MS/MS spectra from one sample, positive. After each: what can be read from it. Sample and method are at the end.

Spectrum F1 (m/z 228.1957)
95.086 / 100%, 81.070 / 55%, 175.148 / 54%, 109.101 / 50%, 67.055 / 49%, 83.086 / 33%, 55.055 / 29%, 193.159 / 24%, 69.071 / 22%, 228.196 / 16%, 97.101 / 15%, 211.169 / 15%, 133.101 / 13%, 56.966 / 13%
Ion formula C13H26NO2+; adduct and structure open. Confidence 1.00. Observed at 299 s.
Assigned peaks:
  55.055 = C4H7+
  67.055 = C5H7+
  69.071 = C5H9+
  81.070 = C6H9+
  83.086 = C6H11+
  95.086 = C7H11+
  97.101 = C7H13+
  109.101 = C8H13+
  133.101 = C10H13+ (C3H13NO2 lost)
  175.148 = C13H19+ (2 H2O + NH3 lost)
  193.159 = C13H21O+ (H2O + NH3 lost)
  211.169 = C13H23O2+ (NH3 lost)
  228.196 = C13H26NO2+ (precursor)

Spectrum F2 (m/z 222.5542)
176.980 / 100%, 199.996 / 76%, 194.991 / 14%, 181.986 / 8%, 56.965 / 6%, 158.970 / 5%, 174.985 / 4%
No confident match or formula. Observed at 301 s.

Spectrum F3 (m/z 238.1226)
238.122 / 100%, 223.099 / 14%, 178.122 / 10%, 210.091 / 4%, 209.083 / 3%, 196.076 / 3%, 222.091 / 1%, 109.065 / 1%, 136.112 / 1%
Ion formula C16H16NO+; adduct and structure open. Confidence 0.99. Observed at 306 s.
Assigned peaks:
  109.065 = C7H9O+
  196.076 = C13H10NO+ (C3H6 lost)
  209.083 = C14H11NO+•
  210.091 = C14H12NO+ (C2H4 lost)
  222.091 = C15H12NO+ (CH4 lost)
  223.099 = C15H13NO+•
  238.122 = C16H16NO+ (precursor)

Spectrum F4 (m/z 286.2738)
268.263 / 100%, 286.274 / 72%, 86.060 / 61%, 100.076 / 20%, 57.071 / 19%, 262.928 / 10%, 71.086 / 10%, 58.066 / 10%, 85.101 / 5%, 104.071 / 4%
Ion C17H36NO2+, likely [M+H]+ of C17H35NO2; structure open. Confidence 0.89. Observed at 328 s.
Assigned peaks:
  57.071 = C4H9+
  58.066 = C3H8N+
  71.086 = C5H11+
  85.101 = C6H13+
  86.060 = C4H8NO+
  100.076 = C5H10NO+
  104.071 = C4H10NO2+
  268.263 = C17H34NO+ (H2O lost)
  286.274 = C17H36NO2+ (precursor)

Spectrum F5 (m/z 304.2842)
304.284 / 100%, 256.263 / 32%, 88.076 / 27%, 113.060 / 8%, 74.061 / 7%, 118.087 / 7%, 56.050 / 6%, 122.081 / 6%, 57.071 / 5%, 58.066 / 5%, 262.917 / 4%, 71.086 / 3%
Ion formula C17H38NO3+; adduct and structure open. Likely class: Organonitrogen compounds. Confidence 0.98. Observed at 338 s.
Assigned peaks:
  56.050 = C3H6N+
  57.071 = C4H9+
  58.066 = C3H8N+
  71.086 = C5H11+
  74.061 = C3H8NO+
  88.076 = C4H10NO+
  113.060 = C6H9O2+
  118.087 = C5H12NO2+
  122.081 = C4H12NO3+
  256.263 = C16H34NO+ (CH4O2 lost)
  304.284 = C17H38NO3+ (precursor)

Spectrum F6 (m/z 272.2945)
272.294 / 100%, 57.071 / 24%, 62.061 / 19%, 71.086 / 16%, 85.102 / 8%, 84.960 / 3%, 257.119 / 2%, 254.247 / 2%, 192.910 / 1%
Ion formula C17H38NO+; adduct and structure open. Confidence 1.00. Observed at 353 s.
Assigned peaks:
  57.071 = C4H9+
  62.061 = C2H8NO+
  71.086 = C5H11+
  85.102 = C6H13+
  272.294 = C17H38NO+ (precursor)

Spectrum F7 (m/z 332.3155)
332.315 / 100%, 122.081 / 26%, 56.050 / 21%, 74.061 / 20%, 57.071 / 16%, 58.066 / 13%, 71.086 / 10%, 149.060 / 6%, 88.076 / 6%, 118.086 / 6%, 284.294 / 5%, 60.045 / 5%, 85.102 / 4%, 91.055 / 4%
Ion formula C19H42NO3+; adduct and structure open. Likely class: Organonitrogen compounds. Confidence 0.95. Observed at 367 s.
Ranked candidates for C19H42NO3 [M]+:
  15% CCCCCCCCCCCCCCC[N+](O)(CCO)CCO (in silico)
  85% not listed
Assigned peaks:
  56.050 = C3H6N+
  57.071 = C4H9+
  58.066 = C3H8N+
  60.045 = C2H6NO+
  71.086 = C5H11+
  74.061 = C3H8NO+
  85.102 = C6H13+
  88.076 = C4H10NO+
  91.055 = C7H7+
  118.086 = C5H12NO2+
  122.081 = C4H12NO3+
  332.315 = C19H42NO3+ (precursor)

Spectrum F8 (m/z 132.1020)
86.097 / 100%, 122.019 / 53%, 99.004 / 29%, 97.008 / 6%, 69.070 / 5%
Ion C6H14NO2+, likely [M+H]+ of C6H13NO2; structure open. Likely class: Carboxylic acids and derivatives. Confidence 0.98. Observed at 383 s.
Ranked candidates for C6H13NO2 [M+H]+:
  30% Leucine, CC(C)CC(N)C(=O)O
  13% Isoleucine, CCC(C)C(N)C(=O)O
  3% Norleucine, CCCCC(N)C(=O)O
  54% not listed
Assigned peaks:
  69.070 = C5H9+ (CH5NO2 lost)
  86.097 = C5H12N+ (CH2O2 lost)

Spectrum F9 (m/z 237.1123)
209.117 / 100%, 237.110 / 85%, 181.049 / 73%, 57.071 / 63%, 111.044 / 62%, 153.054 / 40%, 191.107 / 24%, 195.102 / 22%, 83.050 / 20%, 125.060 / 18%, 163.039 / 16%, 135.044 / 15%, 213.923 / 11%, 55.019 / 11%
No confident match or formula. Observed at 399 s.

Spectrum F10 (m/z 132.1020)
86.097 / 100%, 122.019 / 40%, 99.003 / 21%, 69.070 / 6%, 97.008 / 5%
Ion C6H14NO2+, likely [M+H]+ of C6H13NO2; structure open. Likely class: Carboxylic acids and derivatives. Confidence 0.99. Observed at 405 s.
Ranked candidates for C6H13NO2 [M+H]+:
  30% Leucine, CC(C)CC(N)C(=O)O
  13% Isoleucine, CCC(C)C(N)C(=O)O
  3% Norleucine, CCCCC(N)C(=O)O
  54% not listed
Assigned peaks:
  69.070 = C5H9+ (CH5NO2 lost)
  86.097 = C5H12N+ (CH2O2 lost)

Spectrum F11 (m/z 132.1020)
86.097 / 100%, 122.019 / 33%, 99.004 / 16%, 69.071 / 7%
Ion C6H14NO2+, likely [M+H]+ of C6H13NO2; structure open. Likely class: Carboxylic acids and derivatives. Confidence 0.99. Observed at 416 s.
Ranked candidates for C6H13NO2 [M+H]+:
  30% Leucine, CC(C)CC(N)C(=O)O
  13% Isoleucine, CCC(C)C(N)C(=O)O
  3% Norleucine, CCCCC(N)C(=O)O
  54% not listed
Assigned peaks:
  69.071 = C5H9+ (CH5NO2 lost)
  86.097 = C5H12N+ (CH2O2 lost)

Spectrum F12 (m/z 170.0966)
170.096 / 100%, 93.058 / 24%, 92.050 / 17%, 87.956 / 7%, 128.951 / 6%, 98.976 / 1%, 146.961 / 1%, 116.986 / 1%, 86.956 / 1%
Ion formula C12H12N+; adduct and structure open. Likely class: Benzene and substituted derivatives. Confidence 1.00. Observed at 420 s.
Assigned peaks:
  92.050 = C6H6N+ (C6H6 lost)
  93.058 = C6H7N+•
  170.096 = C12H12N+ (precursor)

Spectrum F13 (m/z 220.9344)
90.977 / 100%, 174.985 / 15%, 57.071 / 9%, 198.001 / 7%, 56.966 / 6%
No annotation. Observed at 421 s.

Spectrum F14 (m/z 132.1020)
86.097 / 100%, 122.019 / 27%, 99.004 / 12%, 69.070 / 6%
Ion C6H14NO2+, likely [M+H]+ of C6H13NO2; structure open. Likely class: Carboxylic acids and derivatives. Confidence 0.98. Observed at 426 s.
Ranked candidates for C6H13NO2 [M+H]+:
  30% Leucine, CC(C)CC(N)C(=O)O
  13% Isoleucine, CCC(C)C(N)C(=O)O
  3% Norleucine, CCCCC(N)C(=O)O
  54% not listed
Assigned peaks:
  69.070 = C5H9+ (CH5NO2 lost)
  86.097 = C5H12N+ (CH2O2 lost)

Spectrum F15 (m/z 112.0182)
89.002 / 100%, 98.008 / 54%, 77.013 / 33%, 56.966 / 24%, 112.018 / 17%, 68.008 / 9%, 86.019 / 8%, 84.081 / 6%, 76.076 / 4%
Not annotated. Observed at 429 s.

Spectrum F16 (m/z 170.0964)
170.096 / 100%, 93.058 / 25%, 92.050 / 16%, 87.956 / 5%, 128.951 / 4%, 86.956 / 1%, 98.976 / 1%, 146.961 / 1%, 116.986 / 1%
Ion formula C12H12N+; adduct and structure open. Likely class: Benzene and substituted derivatives. Confidence 1.00. Observed at 432 s.
Assigned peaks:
  92.050 = C6H6N+ (C6H6 lost)
  93.058 = C6H7N+•
  170.096 = C12H12N+ (precursor)

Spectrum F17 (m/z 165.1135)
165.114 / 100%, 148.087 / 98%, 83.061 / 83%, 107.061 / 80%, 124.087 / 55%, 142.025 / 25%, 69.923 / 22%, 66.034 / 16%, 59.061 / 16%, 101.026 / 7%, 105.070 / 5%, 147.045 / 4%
Ion formula C8H13N4+; adduct and structure open. Confidence 1.00. Observed at 434 s.
Assigned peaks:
  59.061 = C2H7N2+
  66.034 = C4H4N+ (C4H9N3 lost)
  83.061 = C4H7N2+ (C4H6N2 lost)
  107.061 = C6H7N2+ (C2H6N2 lost)
  124.087 = C6H10N3+ (C2H3N lost)
  148.087 = C8H10N3+ (NH3 lost)
  165.114 = C8H13N4+ (precursor)

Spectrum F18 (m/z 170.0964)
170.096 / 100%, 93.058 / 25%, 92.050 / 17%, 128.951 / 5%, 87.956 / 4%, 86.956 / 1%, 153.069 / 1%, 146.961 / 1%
Ion formula C12H12N+; adduct and structure open. Likely class: Benzene and substituted derivatives. Confidence 1.00. Observed at 443 s.
Assigned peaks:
  92.050 = C6H6N+ (C6H6 lost)
  93.058 = C6H7N+•
  170.096 = C12H12N+ (precursor)

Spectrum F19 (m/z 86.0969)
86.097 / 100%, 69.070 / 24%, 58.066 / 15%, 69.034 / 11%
Ion formula C5H12N+; adduct and structure open. Possibly formed in the source. Confidence 0.99. Observed at 455 s.
Assigned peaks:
  58.066 = C3H8N+ (C2H4 lost)
  69.070 = C5H9+ (NH3 lost)
  86.097 = C5H12N+ (precursor)

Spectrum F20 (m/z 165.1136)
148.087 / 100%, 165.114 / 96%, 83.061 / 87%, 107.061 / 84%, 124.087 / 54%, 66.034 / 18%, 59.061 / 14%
Ion formula C8H13N4+; adduct and structure open. Confidence 1.00. Observed at 462 s.
Assigned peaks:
  59.061 = C2H7N2+
  66.034 = C4H4N+ (C4H9N3 lost)
  83.061 = C4H7N2+ (C4H6N2 lost)
  107.061 = C6H7N2+ (C2H6N2 lost)
  124.087 = C6H10N3+ (C2H3N lost)
  148.087 = C8H10N3+ (NH3 lost)
  165.114 = C8H13N4+ (precursor)

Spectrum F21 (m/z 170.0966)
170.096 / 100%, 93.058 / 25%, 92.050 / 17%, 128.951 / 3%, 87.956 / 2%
Ion formula C12H12N+; adduct and structure open. Likely class: Benzene and substituted derivatives. Confidence 1.00. Observed at 462 s.
Assigned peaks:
  92.050 = C6H6N+ (C6H6 lost)
  93.058 = C6H7N+•
  170.096 = C12H12N+ (precursor)

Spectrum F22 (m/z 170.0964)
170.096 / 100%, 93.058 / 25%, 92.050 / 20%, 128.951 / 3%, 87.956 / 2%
Ion formula C12H12N+; adduct and structure open. Likely class: Benzene and substituted derivatives. Confidence 1.00. Observed at 473 s.
Assigned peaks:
  92.050 = C6H6N+ (C6H6 lost)
  93.058 = C6H7N+•
  170.096 = C12H12N+ (precursor)

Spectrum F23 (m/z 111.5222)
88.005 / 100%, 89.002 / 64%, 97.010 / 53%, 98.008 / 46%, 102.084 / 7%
No annotation. Observed at 474 s.

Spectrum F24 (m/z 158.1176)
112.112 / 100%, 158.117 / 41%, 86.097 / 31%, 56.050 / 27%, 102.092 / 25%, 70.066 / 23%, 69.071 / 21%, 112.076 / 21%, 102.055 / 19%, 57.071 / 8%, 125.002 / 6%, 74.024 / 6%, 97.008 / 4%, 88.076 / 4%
Ion C8H16NO2+, likely [M+H]+ of C8H15NO2; structure open. Confidence 0.84. Observed at 481 s.
Ranked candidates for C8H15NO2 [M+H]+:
  12% 2-(ethenylamino)-4-methylpentanoic acid, C=CNC(CC(C)C)C(=O)O
  4% 2-methyl-4-(2-methylpropyl)-1,3-oxazolidin-5-one, CC(C)CC1NC(C)OC1=O
  84% not listed
Assigned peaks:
  56.050 = C3H6N+
  57.071 = C4H9+
  69.071 = C5H9+ (C3H7NO2 lost)
  70.066 = C4H8N+ (C4H8O2 lost)
  74.024 = C2H4NO2+ (C6H12 lost)
  86.097 = C5H12N+ (C3H4O2 lost)
  88.076 = C4H10NO+ (C4H6O lost)
  102.055 = C4H8NO2+ (C4H8 lost)
  102.092 = C5H12NO+ (C3H4O lost)
  112.076 = C6H10NO+ (C2H6O lost)
  112.112 = C7H14N+ (CH2O2 lost)
  158.117 = C8H16NO2+ (precursor)

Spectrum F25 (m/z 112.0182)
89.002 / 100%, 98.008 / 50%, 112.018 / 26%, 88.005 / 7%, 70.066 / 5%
No annotation. Observed at 483 s.

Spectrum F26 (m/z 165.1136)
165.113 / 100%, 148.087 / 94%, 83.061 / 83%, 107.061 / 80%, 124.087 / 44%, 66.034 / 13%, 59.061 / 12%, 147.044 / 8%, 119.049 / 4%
Ion formula C8H13N4+; adduct and structure open. Confidence 1.00. Observed at 484 s.
Assigned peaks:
  59.061 = C2H7N2+
  66.034 = C4H4N+ (C4H9N3 lost)
  83.061 = C4H7N2+ (C4H6N2 lost)
  107.061 = C6H7N2+ (C2H6N2 lost)
  124.087 = C6H10N3+ (C2H3N lost)
  148.087 = C8H10N3+ (NH3 lost)
  165.113 = C8H13N4+ (precursor)

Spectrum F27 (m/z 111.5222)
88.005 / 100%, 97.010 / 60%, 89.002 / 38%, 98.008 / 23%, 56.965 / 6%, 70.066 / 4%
Unassigned. Observed at 485 s.

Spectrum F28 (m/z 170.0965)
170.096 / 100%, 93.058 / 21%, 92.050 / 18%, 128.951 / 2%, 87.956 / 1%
Ion formula C12H12N+; adduct and structure open. Likely class: Benzene and substituted derivatives. Confidence 1.00. Observed at 485 s.
Assigned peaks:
  92.050 = C6H6N+ (C6H6 lost)
  93.058 = C6H7N+•
  170.096 = C12H12N+ (precursor)

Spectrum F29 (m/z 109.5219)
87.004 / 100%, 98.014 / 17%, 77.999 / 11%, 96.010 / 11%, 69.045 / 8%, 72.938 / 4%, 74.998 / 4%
No confident match or formula. Observed at 490 s.

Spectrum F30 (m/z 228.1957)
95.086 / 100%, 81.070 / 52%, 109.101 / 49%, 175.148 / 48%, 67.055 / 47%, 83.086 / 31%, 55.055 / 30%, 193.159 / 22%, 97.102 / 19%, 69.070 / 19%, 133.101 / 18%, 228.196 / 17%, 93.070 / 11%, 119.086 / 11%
Ion formula C13H26NO2+; adduct and structure open. Confidence 1.00. Observed at 494 s.
Assigned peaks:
  55.055 = C4H7+
  67.055 = C5H7+
  69.070 = C5H9+
  81.070 = C6H9+
  83.086 = C6H11+
  93.070 = C7H9+
  95.086 = C7H11+
  97.102 = C7H13+
  109.101 = C8H13+
  119.086 = C9H11+
  133.101 = C10H13+ (C3H13NO2 lost)
  175.148 = C13H19+ (2 H2O + NH3 lost)
  193.159 = C13H21O+ (H2O + NH3 lost)
  228.196 = C13H26NO2+ (precursor)

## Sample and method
Acquired on: Q Exactive Plus
Setting: city: Ardmore
Material: backyard soil
State: AL
Method: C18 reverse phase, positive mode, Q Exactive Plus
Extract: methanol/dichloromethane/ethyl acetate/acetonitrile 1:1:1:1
Dataset: Universtiy of Oklahoma USA soils 2019
Keywords: soil, citizen science
